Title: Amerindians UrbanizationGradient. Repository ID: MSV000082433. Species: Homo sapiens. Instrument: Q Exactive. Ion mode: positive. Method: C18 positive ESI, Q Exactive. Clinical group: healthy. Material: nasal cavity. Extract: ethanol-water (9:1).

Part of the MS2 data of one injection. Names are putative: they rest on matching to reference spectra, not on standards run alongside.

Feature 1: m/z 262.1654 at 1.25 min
	86.0967(319)
	90.9767(168)
	95.0494(887) <C6H7O+>
	99.0443(366) <C5H7O2+>
	109.0650(521) <C7H9O+>
	116.9859(153)
	121.1014(146)
	123.0807(335)
	127.0757(630) <C7H11O2+>
	132.1021(143)
	134.9967(153)
	139.0753(324) <C8H11O2+>
	149.0964(353) <C10H13O+>
	151.0755(942) <C9H11O2+>
	153.0915(395) <C9H13O2+>
	167.1067(400) <C10H15O2+>
	169.0864(408) <C9H13O3+>
	175.0282(141)
	181.0867(156) <C10H13O3+>
	197.0487(280)
	203.0609(155)
	209.1180(1000) <C12H17O3+>
	215.0594(762)
	216.0635(158)
	227.0920(345)
	227.1282(440) <C12H19O4+>
	233.0709(406)
	243.0544(163)
Result: Ion formula C12H24NO5+; adduct and structure open. Confidence 0.99.

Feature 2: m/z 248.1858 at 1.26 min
	81.0703(91) <C6H9+>
	84.9599(102)
	85.0651(569) <C5H9O+>
	95.0492(56) <C6H7O+>
	95.0856(89) <C7H11+>
	99.0442(104) <C5H7O2+>
	107.0855(237) <C8H11+>
	109.0651(151) <C7H9O+>
	111.0805(131) <C7H11O+>
	121.1015(226)
	123.0808(50)
	124.0870(47)
	125.0963(154)
	131.0855(47) <C10H11+>
	135.0804(107) <C9H11O+>
	137.0599(109)
	139.1120(103) <C9H15O+>
	141.0545(110)
	149.0963(187) <C10H13O+>
	153.0911(141) <C9H13O2+>
	161.0133(86)
	167.1070(1000) <C10H15O2+>
	185.1179(313) <C10H17O3+>
	192.9108(118)
	195.1018(295)
	213.0757(50)
	213.1122(141)
	224.9269(111)
Result: Ion C12H26NO4+, likely [M+NH4]+ of C12H22O4; structure open. Confidence 0.95.

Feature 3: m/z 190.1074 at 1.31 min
	56.9654(42)
	81.0701(106) <C6H9+>
	84.9598(46)
	85.0281(22)
	93.0700(58) <C7H9+>
	97.1014(32)
	99.0441(73) <C5H7O2+>
	105.9632(213)
	107.0856(37)
	109.0651(193) <C7H9O+>
	111.0442(102) <C6H7O2+>
	116.9662(78)
	121.0286(38)
	121.9663(93)
	125.0963(36)
	127.0755(196) <C7H11O2+>
	137.0600(907) <C8H9O2+>
	138.0632(35)
	139.9823(118)
	149.0961(24)
	149.9529(46)
	155.0705(380) <C8H11O3+>
	166.9819(31)
	167.9635(35)
	167.9773(192)
	168.0365(84)
	173.0812(1000) <C8H13O4+>
	174.0844(36)
Result: Ion formula C8H16NO4+; adduct and structure open. Confidence 1.00.

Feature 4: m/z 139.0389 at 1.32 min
	56.9654(197)
	65.0391(121) <C5H5+>
	74.0968(30)
	79.0545(32)
	93.0337(91) <C6H5O+>
	93.0701(64)
	94.0653(35)
	95.0493(41) <C6H7O+>
	95.0857(23)
	97.0650(169)
	111.0442(1000) <C6H7O2+>
	111.0804(28)
	112.0475(38)
	112.0759(41)
	116.0126(55)
	116.9662(108)
	121.0286(59) <C7H5O2+>
	121.0649(23)
	122.0602(27)
	125.0178(117)
	139.0392(159) <C7H7O3+ precursor>
Result: Ion C7H7O3+, likely [M+H]+ of C7H6O3; structure open. Confidence 0.95.
Structure candidates for C7H6O3 [M+H]+, most likely first: 3,4-Dihydroxybenzaldehyde, O=Cc1ccc(O)c(O)c1 (0.18) | 3,5-Dihydroxybenzaldehyde, O=Cc1cc(O)cc(O)c1 (0.07) | 2,3-Dihydroxybenzaldehyde, O=Cc1cccc(O)c1O (0.05) | 2,5-Dihydroxybenzaldehyde, O=Cc1cc(O)ccc1O (0.03) | not listed (0.67)

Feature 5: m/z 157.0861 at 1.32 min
	55.0184(48) <C3H3O+>
	55.0548(75) <C4H7+>
	56.9654(167)
	57.0341(168) <C3H5O+>
	59.0497(76) <C3H7O+>
	67.0546(50) <C5H7+>
	69.0703(243) <C5H9+>
	71.0496(35)
	79.0545(67) <C6H7+>
	83.0493(43) <C5H7O+>
	83.0857(51) <C6H11+>
	93.0701(254) <C7H9+>
	95.0493(82) <C6H7O+>
	95.0856(133) <C7H11+>
	97.0078(140)
	97.0650(1000) <C6H9O+>
	97.9917(37)
	98.0684(34)
	99.0442(79) <C5H7O2+>
	106.9921(160)
	111.0806(376) <C7H11O+>
	111.9686(36)
	115.9642(61)
	116.0020(37)
	121.0650(99) <C8H9O+>
	125.0027(429)
	139.0755(338) <C8H11O2+>
	157.0863(139) <C8H13O3+ precursor>
Result: Ion formula C8H13O3+; adduct and structure open. Confidence 1.00.

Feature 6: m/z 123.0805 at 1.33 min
	56.9654(272)
	67.0547(91) <C5H7+>
	70.0130(125)
	79.0182(1000) <C5H3O+>
	79.0545(25)
	81.0701(72) <C6H9+>
	88.0233(641)
	93.0700(34)
	95.0493(32)
	95.0857(117) <C7H11+>
	97.0285(28)
	123.0806(211)
Result: Ion C8H11O+, likely [M+H]+ of C8H10O; structure open. Confidence 0.98.

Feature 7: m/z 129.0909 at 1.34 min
	55.0185(199) <C3H3O+>
	55.0548(184) <C4H7+>
	56.9654(160)
	59.0497(75) <C3H7O+>
	67.0547(31)
	69.0703(134) <C5H9+>
	70.9423(32)
	71.0496(1000) <C4H7O+>
	81.0702(35)
	83.0493(54) <C5H7O+>
	83.0858(270) <C6H11+>
	84.0447(49)
	86.0066(131)
	88.9527(132)
	95.0313(46)
	95.0857(30)
	97.0079(208)
	106.9632(38)
	108.0335(28)
	109.0229(29)
	109.0412(41)
	111.0806(155) <C7H11O+>
	111.9688(84)
	112.0281(32)
	117.0384(73)
	118.0464(67)
	120.0238(56)
	129.0913(66) <C7H13O2+ precursor>
Result: Ion C7H13O2+, likely [M+H]+ of C7H12O2; structure open. Confidence 0.93.

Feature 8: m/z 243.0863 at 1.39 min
	61.0289(80) <C2H5O2+>
	81.0702(56) <C6H9+>
	91.0544(72) <C7H7+>
	95.0493(259) <C6H7O+>
	99.0443(108) <C5H7O2+>
	109.0649(161) <C7H9O+>
	123.0442(159) <C7H7O2+>
	123.0805(69)
	133.0283(81) <C8H5O2+>
	137.0602(164) <C8H9O2+>
	140.0470(624) <C7H8O3+•>
	149.0963(129)
	153.0913(97) <C9H13O2+>
	155.0705(1000) <C8H11O3+>
	165.0550(217) <C9H9O3+>
	179.0707(107) <C10H11O3+>
	180.0420(105) <C9H8O4+•>
	181.0497(664) <C9H9O4+>
	193.0498(307) <C10H9O4+>
	195.0656(134) <C10H11O4+>
	197.0807(100) <C10H13O4+>
	207.0653(267) <C11H11O4+>
	207.1387(120)
	215.0600(105)
	225.0761(164) <C11H13O5+>
	225.1490(66)
	233.0704(60)
	243.0861(130) <C11H15O6+ precursor>
Result: Ion C11H15O6+, likely [M+H]+ of C11H14O6; structure open. Confidence 0.97.
Structure candidates for C11H14O6 [M+H]+, most likely first: 2,3-dihydroxy-1-(4-hydroxy-3,5-dimethoxyphenyl)propan-1-one, COc1cc(C(=O)C(O)CO)cc(OC)c1O (0.48) | methyl 2-hydroxy-2-(4-hydroxy-3,5-dimethoxyphenyl)acetate, COC(=O)C(O)c1cc(OC)c(O)c(OC)c1 (0.04) | not listed (0.48)

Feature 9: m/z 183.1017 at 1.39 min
	67.0547(54) <C5H7+>
	71.0495(154) <C4H7O+>
	81.0702(146) <C6H9+>
	93.0700(320) <C7H9+>
	95.0493(91) <C6H7O+>
	95.0857(362) <C7H11+>
	97.0650(346) <C6H9O+>
	99.0442(982) <C5H7O2+>
	109.0650(55) <C7H9O+>
	109.1013(177) <C8H13+>
	113.9638(438)
	119.0856(203) <C9H11+>
	123.0442(58) <C7H7O2+>
	123.0806(670)
	125.0599(1000) <C7H9O2+>
	127.0755(204) <C7H11O2+>
	131.9743(158)
	133.0285(229)
	137.0601(76) <C8H9O2+>
	137.0963(583) <C9H13O+>
	141.0911(139) <C8H13O2+>
	141.9590(83)
	147.0806(228) <C10H11O+>
	155.1068(335) <C9H15O2+>
	159.9694(88)
	165.0549(68)
	165.0913(787) <C10H13O2+>
	183.1018(594) <C10H15O3+ precursor>
Result: Ion formula C10H15O3+; adduct and structure open. Confidence 1.00.

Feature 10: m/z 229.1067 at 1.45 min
	81.0702(571) <C6H9+>
	93.0701(350) <C7H9+>
	95.0493(584) <C6H7O+>
	95.0855(639) <C7H11+>
	97.0651(366) <C6H9O+>
	99.0441(630) <C5H7O2+>
	107.0857(348) <C8H11+>
	109.0651(716) <C7H9O+>
	111.0808(350) <C7H11O+>
	123.0806(744)
	125.0597(491) <C7H9O2+>
	135.0809(398) <C9H11O+>
	141.0552(484) <C7H9O3+>
	147.0809(651) <C10H11O+>
	151.0757(679) <C9H11O2+>
	158.9967(340)
	165.0910(1000) <C10H13O2+>
	167.0701(844) <C9H11O3+>
	167.1072(519) <C10H15O2+>
	175.0757(415) <C11H11O2+>
	181.0500(850) <C9H9O4+>
	183.1014(690) <C10H15O3+>
	185.0489(473)
	193.0862(872) <C11H13O3+>
	193.1228(511)
	195.0657(443) <C10H11O4+>
	203.0594(543)
	211.0966(490) <C11H15O4+>
Result: Ion C11H17O5+, likely [M+H]+ of C11H16O5; structure open. Confidence 0.96.

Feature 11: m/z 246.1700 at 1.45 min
	85.0286(195) <C4H5O2+>
	93.0700(54) <C7H9+>
	95.0856(66) <C7H11+>
	97.0650(64) <C6H9O+>
	99.0442(71) <C5H7O2+>
	104.1069(92)
	109.0651(100) <C7H9O+>
	119.0855(47) <C9H11+>
	123.0805(87)
	124.0867(47)
	125.0598(168) <C7H9O2+>
	137.0959(83) <C9H13O+>
	147.0807(57) <C10H11O+>
	151.0756(148) <C9H11O2+>
	155.1073(52) <C9H15O2+>
	161.0488(50)
	165.0911(365) <C10H13O2+>
	167.1068(48) <C10H15O2+>
	169.0862(47) <C9H13O3+>
	183.1018(1000) <C10H15O3+>
	184.1055(48)
	187.0970(53) <C9H15O4+>
	191.0595(73)
	193.0863(113)
	211.0971(154)
	229.0381(54)
	229.1069(56)
	246.1702(168) <C12H24NO4+ precursor>
Result: Best ion formula, uncertain: C12H24NO4+. Confidence 0.88.

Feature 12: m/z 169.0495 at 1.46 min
	55.0184(29)
	67.0547(36)
	79.0545(62) <C6H7+>
	81.0338(62) <C5H5O+>
	81.0702(99) <C6H9+>
	83.0493(30)
	84.9599(61)
	95.0493(37)
	95.0857(222)
	97.0650(35)
	105.0702(64)
	107.0857(43)
	109.0286(315) <C6H5O2+>
	109.0650(486)
	110.0682(42)
	111.0078(37)
	111.0442(283) <C6H7O2+>
	123.0806(543)
	125.0600(49) <C7H9O2+>
	126.0314(205) <C6H6O3+•>
	127.0754(31)
	133.0649(30)
	141.0548(1000) <C7H9O3+>
	141.0907(36)
	142.0582(39)
	151.0757(253)
	154.0264(80)
	169.0498(577) <C8H9O4+ precursor>
Result: Ion C8H9O4+, likely [M+H]+ of C8H8O4; structure open. Confidence 0.96.
Structure candidates for C8H8O4 [M+H]+, most likely first: 2,6-Dimethoxyquinone, COC1=CC(=O)C=C(OC)C1=O (0.18) | 2,5-Dimethoxy-1,4-benzoquinone, COC1=CC(=O)C(OC)=CC1=O (0.14) | 4,5-dimethoxycyclohexa-3,5-diene-1,2-dione, COC1=CC(=O)C(=O)C=C1OC (0.05) | 3,5-dimethoxycyclohexa-3,5-diene-1,2-dione, COC1=CC(=O)C(=O)C(OC)=C1 (0.04) | not listed (0.59)

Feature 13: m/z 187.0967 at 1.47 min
	55.9350(49)
	67.0547(35)
	79.0545(87) <C6H7+>
	81.0701(227) <C6H9+>
	84.9600(51)
	85.0650(36)
	88.0216(47)
	95.0856(343) <C7H11+>
	97.0648(37)
	99.0805(106) <C6H11O+>
	105.0700(115) <C8H9+>
	109.0649(110) <C7H9O+>
	110.0682(35)
	111.0442(48) <C6H7O2+>
	123.0805(1000)
	123.9456(43)
	124.0842(38)
	127.0391(164) <C6H7O3+>
	127.0754(92) <C7H11O2+>
	129.0909(68) <C7H13O2+>
	141.0547(66) <C7H9O3+>
	141.0910(143) <C8H13O2+>
	151.0756(429) <C9H11O2+>
	155.0340(295)
	163.9406(65)
	169.0862(231) <C9H13O3+>
	181.9507(38)
	187.0972(72) <C9H15O4+ precursor>
Result: Ion formula C9H15O4+; adduct and structure open. Confidence 1.00.

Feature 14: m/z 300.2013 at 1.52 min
	87.0443(20)
	89.0599(1000) <C4H9O2+ from *CCOCCO>
	90.0631(23)
	107.0703(26)
	133.0861(546)
	177.1123(171)
	195.1228(34)
	239.1494(38)
	251.1257(39)
	281.1354(46)
	283.1750(405) <C12H27O7+>
	284.1793(26)
Result: Best structure, with high confidence: Hexaethylene glycol, OCCOCCOCCOCCOCCOCCO (C12H26O7, [M+NH4]+). Confidence 0.94.
Structure candidates for C12H26O7 [M+NH4]+, most likely first: Hexaethylene glycol, OCCOCCOCCOCCOCCOCCO (0.94) | not listed (0.06)

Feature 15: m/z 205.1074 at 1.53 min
	56.9655(28)
	69.0704(26)
	79.0545(67) <C6H7+>
	81.0702(156) <C6H9+>
	93.0701(26)
	95.0857(259) <C7H11+>
	97.0651(26)
	105.0701(84) <C8H9+>
	109.0650(31)
	123.0443(38)
	123.0806(1000)
	124.0841(39)
	125.0598(26)
	133.0650(26)
	139.0390(71) <C7H7O3+>
	141.0911(188) <C8H13O2+>
	151.0395(115)
	151.0756(539) <C9H11O2+>
	152.0789(26)
	163.9408(44)
	165.0206(30)
	169.0863(315) <C9H13O3+>
	174.0258(67)
	179.0017(35)
	183.0311(113)
	187.0969(249) <C9H15O4+>
	192.0368(29)
	197.0123(105)
Result: Ion C9H17O5+, likely [M+H]+ of C9H16O5; structure open. Confidence 0.95.

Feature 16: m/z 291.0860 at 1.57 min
	95.0492(22) <C6H7O+>
	119.0493(25) <C8H7O+>
	123.0442(543) <C7H7O2+>
	139.0391(1000) <C7H7O3+>
	140.0424(25)
	147.0442(189) <C9H7O2+>
	151.0391(27) <C8H7O3+>
	161.0599(49) <C10H9O2+>
	165.0549(171) <C9H9O3+>
	169.0499(21) <C8H9O4+>
	179.0705(28) <C10H11O3+>
	207.0655(91) <C11H11O4+>
	291.0864(46) <C15H15O6+ precursor>
Result: [M+H]+ of epicatechin (C15H14O6); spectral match. c1c(O)cc2c(c1O)CC(O)C(c1ccc(O)c(O)c1)O2 The spectrum does not separate it from 3`,4,4`,5,7-Pentahydroxyflavan (Oc1cc(O)c2c(c1)OC(c1ccc(O)c(O)c1)CC2O).

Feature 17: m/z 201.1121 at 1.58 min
	71.0496(81) <C4H7O+>
	81.0701(78) <C6H9+>
	85.0651(25)
	93.0700(79) <C7H9+>
	95.0494(35)
	95.0857(135) <C7H11+>
	97.0649(67) <C6H9O+>
	99.0442(1000) <C5H7O2+>
	109.0651(31)
	109.1014(70) <C8H13+>
	119.0857(91) <C9H11+>
	123.0806(183)
	125.0599(146) <C7H9O2+>
	127.0755(200) <C7H11O2+>
	131.9743(24)
	137.0963(245) <C9H13O+>
	141.0911(148) <C8H13O2+>
	147.0806(83) <C10H11O+>
	155.1069(295) <C9H15O2+>
	165.0913(327) <C10H13O2+>
	169.0133(23)
	183.1019(584) <C10H15O3+>
	184.1054(21)
Result: Ion formula C10H17O4+; adduct and structure open. Possibly formed in the source. Confidence 1.00.

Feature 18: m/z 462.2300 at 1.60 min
	85.0288(21)
	95.0492(36)
	109.0651(28)
	121.0649(39)
	123.0441(98) <C7H7O2+>
	123.0800(25)
	135.0807(92) <C9H11O+>
	139.0391(270) <C7H7O3+>
	147.0804(27)
	165.0554(31)
	165.0910(28)
	175.0754(100) <C11H11O2+>
	186.1601(23)
	187.1119(36)
	201.1279(85) <C14H17O+>
	203.1070(56) <C13H15O2+>
	205.0491(67) <C11H9O4+>
	217.1228(85) <C14H17O2+>
	229.1223(38)
	247.1337(302) <C15H19O3+>
	265.1434(1000) <C15H21O4+>
	291.0864(92)
Result: Ion C21H36NO10+, likely [M+NH4]+ of C21H32O10; structure open. Confidence 0.94.
Structure candidates for C21H32O10 [M+NH4]+, most likely first: dihydrophaseic acid 4-O-glucoside, CC(C=CC1(O)C2(C)COC1(C)CC(OC1OC(CO)C(O)C(O)C1O)C2)=CC(=O)O (0.26) | CC1C2(OC3OC(CO)C(O)C(O)C3O)CC34CC(=O)OC3(CC(O)C4C)C1(C)CO2 (0.05) | not listed (0.69)

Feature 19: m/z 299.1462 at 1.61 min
	55.0184(6)
	81.0336(8) <C5H5O+>
	89.0599(78) <C4H9O2+>
	95.0492(15) <C6H7O+>
	99.0441(20) <C5H7O2+>
	109.0648(12) <C7H9O+>
	123.0805(9)
	133.0862(49)
	153.0546(6)
	153.0911(9) <C9H13O2+>
	177.1129(17) <C8H17O4+>
	185.0807(16) <C9H13O4+>
	195.1002(9) <C9H16NaO3+>
	197.0813(18) <C10H13O4+>
	211.0547(6)
	223.0957(9)
	225.1098(10) <C10H18NaO4+>
	241.1063(5)
	251.1257(102) <C12H20NaO4+>
	253.0742(6)
	263.0911(17)
	268.0714(21)
	269.1355(11) <C12H22NaO5+>
	281.1040(9)
	281.1357(157) <C13H22NaO5+>
	282.1398(5)
	283.1754(40)
	299.1462(1000) <C13H24NaO6+ precursor>
Result: Ion C13H24NaO6+, likely [M+Na]+ of C13H24O6; structure open. Confidence 0.92.

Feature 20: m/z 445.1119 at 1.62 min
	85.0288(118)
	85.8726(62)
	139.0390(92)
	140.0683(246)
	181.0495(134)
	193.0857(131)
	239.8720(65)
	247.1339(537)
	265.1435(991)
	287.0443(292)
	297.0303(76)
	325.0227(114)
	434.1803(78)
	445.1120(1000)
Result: No annotation.
